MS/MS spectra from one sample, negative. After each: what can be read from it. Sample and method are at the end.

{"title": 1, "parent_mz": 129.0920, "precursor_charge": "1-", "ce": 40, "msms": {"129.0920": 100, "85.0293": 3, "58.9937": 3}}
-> Ion formula C7H13O2-; adduct and structure open. (p = 1.00). Retention time: 23.6 min.
Peaks: m/z 129.0920 C7H13O2- (precursor); m/z 85.0293 C4H5O2- (loss of C3H8)

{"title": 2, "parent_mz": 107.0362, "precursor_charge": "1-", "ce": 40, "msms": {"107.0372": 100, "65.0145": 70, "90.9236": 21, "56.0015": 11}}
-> C4H3N4-; most likely C4H4N4 as [M-H]-. No structure assigned. (p = 0.98). Retention time: 23.6 min.
Peaks: m/z 107.0372 C4H3N4- (precursor); m/z 65.0145 C3HN2- (loss of CH2N2)

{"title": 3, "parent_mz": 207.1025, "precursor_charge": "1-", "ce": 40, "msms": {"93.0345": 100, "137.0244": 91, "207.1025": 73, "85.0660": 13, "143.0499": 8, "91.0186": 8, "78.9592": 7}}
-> C12H15O3-; most likely C12H16O3 as [M-H]-. No structure assigned. (p = 1.00). Retention time: 23.6 min.
Possible structures for C12H16O3 [M-H]- (probability): Isoamyl salicylate, CC(C)CCOC(=O)c1ccccc1O 0.36; Amyl salicylate, CCCCCOC(=O)c1ccccc1O 0.21; 2-methylbutyl 2-hydroxybenzoate, CCC(C)COC(=O)c1ccccc1O 0.04; something else 0.39
Peaks: m/z 207.1025 C12H15O3- (precursor); m/z 143.0499 C10H7O- (loss of C2H8O2); m/z 137.0244 C7H5O3- (loss of C5H10); m/z 93.0345 C6H5O-; m/z 85.0660 C5H9O-

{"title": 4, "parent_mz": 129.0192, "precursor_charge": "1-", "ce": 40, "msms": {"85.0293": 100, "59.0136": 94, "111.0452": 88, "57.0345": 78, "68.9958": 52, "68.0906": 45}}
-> Ion formula C5H5O4-; adduct and structure open. (p = 1.00). Retention time: 23.7 min.
Peaks: m/z 85.0293 C4H5O2- (loss of CO2); m/z 59.0136 C2H3O2- (loss of C3H2O2); m/z 57.0345 C3H5O- (loss of C2O3)

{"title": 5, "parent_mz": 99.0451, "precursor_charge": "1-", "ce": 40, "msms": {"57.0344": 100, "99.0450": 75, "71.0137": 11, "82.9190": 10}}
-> C5H7O2-; most likely C5H8O2 as [M-H]-. No structure assigned. (p = 0.96). Retention time: 23.7 min.
Possible structures for C5H8O2 [M-H]- (probability): Acetylacetone, CC(=O)CC(C)=O 0.04; 3-hydroxy-3-methylcyclobutan-1-one, CC1(O)CC(=O)C1 0.03; CCC(=O)C(C)=O 0.03; something else 0.90
Peaks: m/z 99.0450 C5H7O2- (precursor); m/z 71.0137 C3H3O2- (loss of C2H4); m/z 57.0344 C3H5O- (loss of C2H2O)

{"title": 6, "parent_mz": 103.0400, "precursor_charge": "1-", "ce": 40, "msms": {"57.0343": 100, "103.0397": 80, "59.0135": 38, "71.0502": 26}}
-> Ion formula C4H7O3-; adduct and structure open. (p = 1.00). Retention time: 23.7 min.
Peaks: m/z 103.0397 C4H7O3- (precursor); m/z 59.0135 C2H3O2- (loss of C2H4O); m/z 57.0343 C3H5O- (loss of CH2O2)

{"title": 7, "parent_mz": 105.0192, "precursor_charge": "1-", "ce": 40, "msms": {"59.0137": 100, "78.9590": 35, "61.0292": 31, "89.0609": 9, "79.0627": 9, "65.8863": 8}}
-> Ion formula C3H5O4-; adduct and structure open. (p = 1.00). Retention time: 23.7 min.
Peaks: m/z 61.0292 C2H5O2- (loss of CO2); m/z 59.0137 C2H3O2- (loss of CH2O2)

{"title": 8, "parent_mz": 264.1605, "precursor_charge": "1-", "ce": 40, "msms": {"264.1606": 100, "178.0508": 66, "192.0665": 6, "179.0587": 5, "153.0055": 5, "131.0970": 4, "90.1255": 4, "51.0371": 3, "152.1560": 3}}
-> C15H22NO3-; most likely C15H23NO3 as [M-H]-. No structure assigned. (p = 0.98). Retention time: 23.7 min.
Peaks: m/z 264.1606 C15H22NO3- (precursor); m/z 192.0665 C10H10NO3- (loss of C5H12); m/z 178.0508 C9H8NO3- (loss of C6H14)

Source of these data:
Mass spectrometer: Thermo Q Exactive HF-X Orbitrap
Run type: pooled QC
Method: data-dependent MS/MS, negative mode
Sample: chromatography: HILIC; SeQuant ZIC- pHILIC (150 x 2.1mm,5um); material: Brain
Project: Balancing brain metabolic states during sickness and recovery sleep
